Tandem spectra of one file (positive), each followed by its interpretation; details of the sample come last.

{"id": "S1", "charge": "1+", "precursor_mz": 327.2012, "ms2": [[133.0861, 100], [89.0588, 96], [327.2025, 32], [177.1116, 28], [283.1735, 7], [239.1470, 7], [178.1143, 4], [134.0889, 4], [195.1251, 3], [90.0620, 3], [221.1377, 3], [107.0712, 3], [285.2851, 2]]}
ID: Composition C14H31O8+; not identified further. Elutes at 36 s.
Fragment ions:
- 327.2025 precursor
- 283.1735 C12H27O7+
- 177.1116 C8H17O4+
- 133.0861 C6H13O3+
- 89.0588 C4H9O2+

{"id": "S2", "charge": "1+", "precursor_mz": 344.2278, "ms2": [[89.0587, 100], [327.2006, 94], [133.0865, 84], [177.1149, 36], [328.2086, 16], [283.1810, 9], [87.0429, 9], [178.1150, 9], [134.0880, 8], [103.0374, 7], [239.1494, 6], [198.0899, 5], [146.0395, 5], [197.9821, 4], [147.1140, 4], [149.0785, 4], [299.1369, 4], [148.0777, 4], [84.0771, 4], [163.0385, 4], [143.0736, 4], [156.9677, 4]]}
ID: Composition C14H34NO8+; not identified further. Elutes at 36 s.
Fragment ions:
- 327.2006 C14H31O8+
- 239.1494 C10H23O6+
- 177.1149 C11H15NO+•
- 133.0865 C6H13O3+
- 89.0587 C4H9O2+

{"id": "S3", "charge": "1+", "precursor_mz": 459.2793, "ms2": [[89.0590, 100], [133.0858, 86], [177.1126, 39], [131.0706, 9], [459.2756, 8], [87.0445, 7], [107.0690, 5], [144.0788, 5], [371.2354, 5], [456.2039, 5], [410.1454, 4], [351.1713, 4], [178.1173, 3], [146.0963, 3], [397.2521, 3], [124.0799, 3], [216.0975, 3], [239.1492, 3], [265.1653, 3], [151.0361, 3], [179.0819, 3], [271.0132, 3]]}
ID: Composition C20H43O11+; not identified further. Elutes at 44 s.
Fragment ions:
- 459.2756 precursor
- 177.1126 C8H17O4+
- 133.0858 C6H13O3+
- 131.0706 C6H11O3+
- 89.0590 C4H9O2+
- 87.0445 C4H7O2+

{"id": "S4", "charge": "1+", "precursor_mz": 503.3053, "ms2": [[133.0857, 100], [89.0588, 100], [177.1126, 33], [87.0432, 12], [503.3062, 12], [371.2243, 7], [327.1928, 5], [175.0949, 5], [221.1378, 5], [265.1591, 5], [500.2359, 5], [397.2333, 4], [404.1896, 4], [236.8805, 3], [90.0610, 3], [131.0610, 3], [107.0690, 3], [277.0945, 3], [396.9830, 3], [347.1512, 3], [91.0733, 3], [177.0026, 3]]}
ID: Level 3: C22H46O12 | [M+H]+ | undecaethylene glycol or isomer | C(COCCOCCOCCOCCOCCOCCO)OCCOCCOCCOCCO. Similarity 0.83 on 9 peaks. Elutes at 44 s.
Fragment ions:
- 503.3062 precursor
- 221.1378 C10H21O5+
- 177.1126 C8H17O4+
- 133.0857 C6H13O3+
- 89.0588 C4H9O2+
- 87.0432 C4H7O2+

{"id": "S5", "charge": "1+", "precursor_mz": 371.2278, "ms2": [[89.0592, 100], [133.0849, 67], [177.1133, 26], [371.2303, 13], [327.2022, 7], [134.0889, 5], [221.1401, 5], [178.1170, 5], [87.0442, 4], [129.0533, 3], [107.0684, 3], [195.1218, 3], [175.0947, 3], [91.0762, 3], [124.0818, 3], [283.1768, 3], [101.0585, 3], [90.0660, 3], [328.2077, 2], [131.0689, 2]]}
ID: Composition C16H35O9+; not identified further. Class: Organooxygen compounds. Elutes at 49 s.
Fragment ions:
- 371.2303 precursor
- 327.2022 C14H31O8+
- 177.1133 C8H17O4+
- 133.0849 C6H13O3+
- 89.0592 C4H9O2+

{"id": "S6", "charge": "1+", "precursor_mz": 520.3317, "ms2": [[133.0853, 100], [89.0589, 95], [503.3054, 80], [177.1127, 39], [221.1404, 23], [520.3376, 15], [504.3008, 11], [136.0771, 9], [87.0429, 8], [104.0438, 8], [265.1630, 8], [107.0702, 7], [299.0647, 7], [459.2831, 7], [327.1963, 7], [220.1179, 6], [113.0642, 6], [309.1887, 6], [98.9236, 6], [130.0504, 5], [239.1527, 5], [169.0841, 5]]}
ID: Composition C22H50NO12+; not identified further. Elutes at 50 s.
Fragment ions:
- 520.3376 precursor
- 504.3008 C21H46NO12+
- 503.3054 C22H47O12+
- 265.1630 C12H25O6+
- 221.1404 C13H19NO2+•
- 220.1179 C9H18NO5+
- 177.1127 C8H17O4+
- 133.0853 C6H13O3+
- 107.0702 C4H11O3+
- 89.0589 C4H9O2+
- 87.0429 C4H7O2+

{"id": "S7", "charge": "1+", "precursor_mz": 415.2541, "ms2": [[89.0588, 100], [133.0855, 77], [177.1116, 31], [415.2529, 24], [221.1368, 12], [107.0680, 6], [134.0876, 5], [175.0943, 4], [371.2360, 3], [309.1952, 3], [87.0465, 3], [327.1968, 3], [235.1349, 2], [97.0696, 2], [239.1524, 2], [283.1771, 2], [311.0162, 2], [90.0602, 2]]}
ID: C18H38O10, seen as [M+H]+. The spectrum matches Nonaethylene glycol, OCCOCCOCCOCCOCCOCCOCCOCCOCCO (MSI level 2). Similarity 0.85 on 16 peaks. Elutes at 71 s.
Fragment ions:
- 415.2529 precursor
- 221.1368 C10H21O5+ (*CCOCCOCCOCCOCCO)
- 177.1116 C8H17O4+ (*CCOCCOCCOCCO)
- 133.0855 C6H13O3+ (*CCOCCOCCO)
- 89.0588 C4H9O2+ (*CCOCCO)

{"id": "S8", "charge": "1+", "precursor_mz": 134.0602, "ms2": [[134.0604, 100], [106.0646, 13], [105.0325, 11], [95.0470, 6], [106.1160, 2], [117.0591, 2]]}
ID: Likely formula C8H7NO ([M+H]+, ion C8H8NO+). Elutes at 76 s.
Fragment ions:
- 134.0604 precursor
- 106.0646 C7H8N+
- 105.0325 C7H5O+
Ranked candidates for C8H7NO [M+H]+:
- 0.48 2-Oxindole, O=C1Cc2ccccc2N1
- 0.08 Isoindolin-1-one, OC1=NCc2ccccc21
- 0.06 indolin-3-one, O=C1CNc2ccccc21
- 0.38 something else

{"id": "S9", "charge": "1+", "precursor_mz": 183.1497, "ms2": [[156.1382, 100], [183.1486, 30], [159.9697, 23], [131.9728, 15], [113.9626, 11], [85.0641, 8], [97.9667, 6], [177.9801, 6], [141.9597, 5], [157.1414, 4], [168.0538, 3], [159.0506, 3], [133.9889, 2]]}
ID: Likely formula C10H18N2O ([M+H]+, ion C10H19N2O+). Elutes at 101 s.
Fragment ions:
- 183.1486 precursor
- 156.1382 C9H18NO+
- 85.0641 C5H9O+

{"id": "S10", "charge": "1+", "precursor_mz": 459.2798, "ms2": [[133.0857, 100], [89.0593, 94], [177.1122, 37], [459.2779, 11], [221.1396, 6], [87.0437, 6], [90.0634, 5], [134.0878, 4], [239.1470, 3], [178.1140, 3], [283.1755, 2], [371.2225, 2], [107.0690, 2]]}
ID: Level 3: C20H42O11 | [M+H]+ | decaethylene glycol or isomer | OCCOCCOCCOCCOCCOCCOCCOCCOCCOCCO. Elutes at 122 s.
Fragment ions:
- 459.2779 precursor
- 283.1755 C12H27O7+
- 221.1396 C10H21O5+
- 177.1122 C8H17O4+
- 133.0857 C6H13O3+
- 89.0593 C4H9O2+
- 87.0437 C4H7O2+

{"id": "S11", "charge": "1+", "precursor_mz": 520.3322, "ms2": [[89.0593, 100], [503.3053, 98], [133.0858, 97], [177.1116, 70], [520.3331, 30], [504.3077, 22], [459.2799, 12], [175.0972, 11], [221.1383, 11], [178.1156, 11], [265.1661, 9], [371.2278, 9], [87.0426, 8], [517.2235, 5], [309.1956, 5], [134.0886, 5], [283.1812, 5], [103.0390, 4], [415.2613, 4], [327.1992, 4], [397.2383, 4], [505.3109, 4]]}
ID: C22H46O12, [M+NH4]+: undecaethylene glycol or an isomer (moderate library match). O(CCOCCOCCOCCOCCO)CCOCCOCCOCCOCCOCCO. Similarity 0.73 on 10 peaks. Elutes at 132 s.
Fragment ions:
- 520.3331 precursor
- 503.3053 C22H47O12+
- 221.1383 C10H21O5+
- 177.1116 C8H17O4+
- 175.0972 C8H15O4+
- 133.0858 C6H13O3+
- 89.0593 C4H9O2+

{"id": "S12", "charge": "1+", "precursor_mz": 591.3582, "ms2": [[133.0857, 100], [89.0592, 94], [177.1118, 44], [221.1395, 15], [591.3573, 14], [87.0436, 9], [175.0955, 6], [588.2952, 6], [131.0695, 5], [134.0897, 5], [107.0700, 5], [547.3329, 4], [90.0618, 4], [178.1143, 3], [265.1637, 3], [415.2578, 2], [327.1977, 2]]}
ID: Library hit: HO-PEG13-OH; C26H54O14; [M+H]+; OCCOCCOCCOCCOCCOCCOCCOCCOCCOCCOCCOCCOCCO. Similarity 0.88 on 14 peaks. Elutes at 141 s.
Fragment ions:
- 591.3573 precursor
- 265.1637 C12H25O6+ (*CCOCCOCCOCCOCCOCCO)
- 221.1395 C10H21O5+ (*CCOCCOCCOCCOCCO)
- 177.1118 C8H17O4+ (*CCOCCOCCOCCO)
- 175.0955 C8H15O4+
- 133.0857 C6H13O3+ (*CCOCCOCCO)
- 131.0695 C6H11O3+
- 89.0592 C4H9O2+ (*CCOCCO)
- 87.0436 C4H7O2+

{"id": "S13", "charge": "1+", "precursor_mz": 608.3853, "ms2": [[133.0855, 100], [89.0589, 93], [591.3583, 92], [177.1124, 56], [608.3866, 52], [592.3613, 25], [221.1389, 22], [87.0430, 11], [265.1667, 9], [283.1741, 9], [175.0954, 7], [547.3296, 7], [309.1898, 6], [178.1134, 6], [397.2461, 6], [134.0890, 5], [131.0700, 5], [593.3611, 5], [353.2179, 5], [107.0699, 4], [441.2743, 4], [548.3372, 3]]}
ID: Formula C26H54O14, ion [M+NH4]+. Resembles HO-PEG13-OH (OCCOCCOCCOCCOCCOCCOCCOCCOCCOCCOCCOCCOCCO) but not peak for peak; possibly an isomer. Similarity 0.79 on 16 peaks. Elutes at 142 s.
Fragment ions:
- 608.3866 precursor
- 309.1898 C14H29O7+
- 221.1389 C10H21O5+
- 177.1124 C8H17O4+
- 133.0855 C6H13O3+
- 89.0589 C4H9O2+
- 87.0430 C4H7O2+

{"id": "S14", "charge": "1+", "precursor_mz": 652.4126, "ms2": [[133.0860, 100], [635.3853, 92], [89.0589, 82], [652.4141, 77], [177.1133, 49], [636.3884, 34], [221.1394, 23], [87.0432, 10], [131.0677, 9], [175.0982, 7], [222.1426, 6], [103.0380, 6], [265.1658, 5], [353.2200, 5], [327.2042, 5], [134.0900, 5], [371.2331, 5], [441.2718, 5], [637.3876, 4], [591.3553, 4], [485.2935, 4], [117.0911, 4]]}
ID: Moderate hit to HO-PEG14-OH, OCCOCCOCCOCCOCCOCCOCCOCCOCCOCCOCCOCCOCCOCCO; C28H58O15 as [M+NH4]+. The formula is firmer than the structure. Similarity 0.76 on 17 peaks. Elutes at 148 s.
Fragment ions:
- 652.4141 precursor
- 635.3853 C28H59O15+
- 221.1394 C10H21O5+
- 133.0860 C6H13O3+
- 117.0911 C6H13O2+
- 89.0589 C4H9O2+
- 87.0432 C4H7O2+

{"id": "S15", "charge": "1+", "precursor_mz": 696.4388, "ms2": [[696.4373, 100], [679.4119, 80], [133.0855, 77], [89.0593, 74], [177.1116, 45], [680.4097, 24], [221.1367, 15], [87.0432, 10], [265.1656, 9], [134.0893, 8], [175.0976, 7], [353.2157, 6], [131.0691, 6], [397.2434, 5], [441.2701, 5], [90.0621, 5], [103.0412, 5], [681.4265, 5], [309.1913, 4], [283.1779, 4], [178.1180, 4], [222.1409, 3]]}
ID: Composition C30H66NO16+; not identified further. Elutes at 149 s.
Fragment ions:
- 696.4373 precursor
- 680.4097 C29H62NO16+
- 679.4119 C30H63O16+
- 353.2157 C16H33O8+
- 309.1913 C14H29O7+
- 265.1656 C12H25O6+
- 177.1116 C8H17O4+
- 175.0976 C8H15O4+
- 133.0855 C6H13O3+
- 89.0593 C4H9O2+
- 87.0432 C4H7O2+

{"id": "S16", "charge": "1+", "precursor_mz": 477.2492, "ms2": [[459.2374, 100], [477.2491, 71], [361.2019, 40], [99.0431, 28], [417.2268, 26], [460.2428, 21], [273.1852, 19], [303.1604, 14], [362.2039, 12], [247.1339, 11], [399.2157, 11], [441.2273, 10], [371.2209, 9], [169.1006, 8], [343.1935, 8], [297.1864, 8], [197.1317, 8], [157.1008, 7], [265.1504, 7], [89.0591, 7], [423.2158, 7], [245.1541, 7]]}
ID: Composition C26H37O8+; not identified further. Elutes at 152 s.
Fragment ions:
- 477.2491 precursor
- 459.2374 C26H35O7+
- 441.2273 C26H33O6+
- 423.2158 C26H31O5+
- 417.2268 C24H33O6+
- 399.2157 C24H31O5+
- 371.2209 C23H31O4+
- 361.2019 C21H29O5+
- 303.1604 C18H23O4+
- 297.1864 C20H25O2+
- 273.1852 C18H25O2+
- 247.1339 C15H19O3+
- 245.1541 C16H21O2+
- 197.1317 C15H17+
- 169.1006 C13H13+
- 157.1008 C12H13+
- 99.0431 C5H7O2+
- 89.0591 C4H9O2+

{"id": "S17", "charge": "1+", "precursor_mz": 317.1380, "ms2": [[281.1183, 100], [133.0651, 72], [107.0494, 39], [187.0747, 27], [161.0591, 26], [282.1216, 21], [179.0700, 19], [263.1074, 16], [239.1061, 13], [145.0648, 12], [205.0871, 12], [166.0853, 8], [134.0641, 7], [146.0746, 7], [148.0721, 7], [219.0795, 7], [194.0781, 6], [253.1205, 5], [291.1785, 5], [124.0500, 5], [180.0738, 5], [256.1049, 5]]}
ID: Composition C18H21O5+; not identified further. Elutes at 156 s.
Fragment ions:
- 281.1183 C18H17O3+
- 263.1074 C18H15O2+
- 253.1205 C17H17O2+
- 239.1061 C16H15O2+
- 219.0795 C16H11O+
- 205.0871 C12H13O3+
- 187.0747 C12H11O2+
- 179.0700 C10H11O3+
- 161.0591 C10H9O2+
- 145.0648 C10H9O+
- 133.0651 C9H9O+
- 107.0494 C7H7O+

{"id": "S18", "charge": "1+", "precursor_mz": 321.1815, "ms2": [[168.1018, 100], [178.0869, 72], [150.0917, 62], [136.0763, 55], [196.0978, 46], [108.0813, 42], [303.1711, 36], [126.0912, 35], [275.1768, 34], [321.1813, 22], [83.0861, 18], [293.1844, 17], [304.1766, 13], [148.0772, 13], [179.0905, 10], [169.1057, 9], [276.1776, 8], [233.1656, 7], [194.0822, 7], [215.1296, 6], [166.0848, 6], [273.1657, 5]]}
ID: Likely formula C17H24N2O4 ([M+H]+, ion C17H25N2O4+). Elutes at 161 s.
Fragment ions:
- 321.1813 precursor
- 303.1711 C17H23N2O3+
- 293.1844 C16H25N2O3+
- 275.1768 C16H23N2O2+
- 233.1656 C14H21N2O+
- 196.0978 C10H14NO3+
- 194.0822 C10H12NO3+
- 178.0869 C10H12NO2+
- 168.1018 C9H14NO2+
- 150.0917 C9H12NO+
- 136.0763 C8H10NO+
- 126.0912 C7H12NO+
- 108.0813 C7H10N+
- 83.0861 C6H11+

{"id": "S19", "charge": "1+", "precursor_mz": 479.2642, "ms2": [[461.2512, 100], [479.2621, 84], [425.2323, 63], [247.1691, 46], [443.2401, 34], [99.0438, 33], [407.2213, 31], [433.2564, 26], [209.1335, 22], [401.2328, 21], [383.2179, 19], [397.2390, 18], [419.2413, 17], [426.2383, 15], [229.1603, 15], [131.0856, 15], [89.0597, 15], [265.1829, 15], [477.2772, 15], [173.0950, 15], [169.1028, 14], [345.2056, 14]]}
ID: Composition C26H39O8+; not identified further. Elutes at 168 s.
Fragment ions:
- 479.2621 precursor
- 461.2512 C26H37O7+
- 443.2401 C26H35O6+
- 433.2564 C25H37O6+
- 425.2323 C26H33O5+
- 419.2413 C24H35O6+
- 407.2213 C26H31O4+
- 401.2328 C24H33O5+
- 397.2390 C25H33O4+
- 345.2056 C21H29O4+
- 247.1691 C16H23O2+
- 209.1335 C16H17+
- 173.0950 C12H13O+
- 131.0856 C10H11+
- 99.0438 C5H7O2+
- 89.0597 C4H9O2+
Ranked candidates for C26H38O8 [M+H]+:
- 0.18 C=C1CC2C(C)(CCC(=O)O)C(C(C)(C)O)CCC2(C)C2C(=O)OC(C)(C(=O)OC)C(=O)C12C
- 0.82 something else

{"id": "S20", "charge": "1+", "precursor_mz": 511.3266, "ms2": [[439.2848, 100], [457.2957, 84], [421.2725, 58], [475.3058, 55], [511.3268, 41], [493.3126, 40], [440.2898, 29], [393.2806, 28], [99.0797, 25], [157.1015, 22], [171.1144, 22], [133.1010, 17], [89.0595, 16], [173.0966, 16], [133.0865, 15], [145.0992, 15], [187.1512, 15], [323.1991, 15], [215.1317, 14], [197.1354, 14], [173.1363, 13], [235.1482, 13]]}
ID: Likely formula C28H46O8 ([M+H]+, ion C28H47O8+). Elutes at 169 s.
Fragment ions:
- 511.3268 precursor
- 493.3126 C28H45O7+
- 475.3058 C28H43O6+
- 457.2957 C28H41O5+
- 439.2848 C28H39O4+
- 421.2725 C28H37O3+
- 393.2806 C27H37O2+
- 235.1482 C18H19+
- 173.0966 C12H13O+
- 157.1015 C12H13+
- 133.1010 C10H13+
- 99.0797 C6H11O+

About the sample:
Organism: Homo sapiens
Mass spectrometer: maXis
Method: maXis QTOF LC-MS
Study: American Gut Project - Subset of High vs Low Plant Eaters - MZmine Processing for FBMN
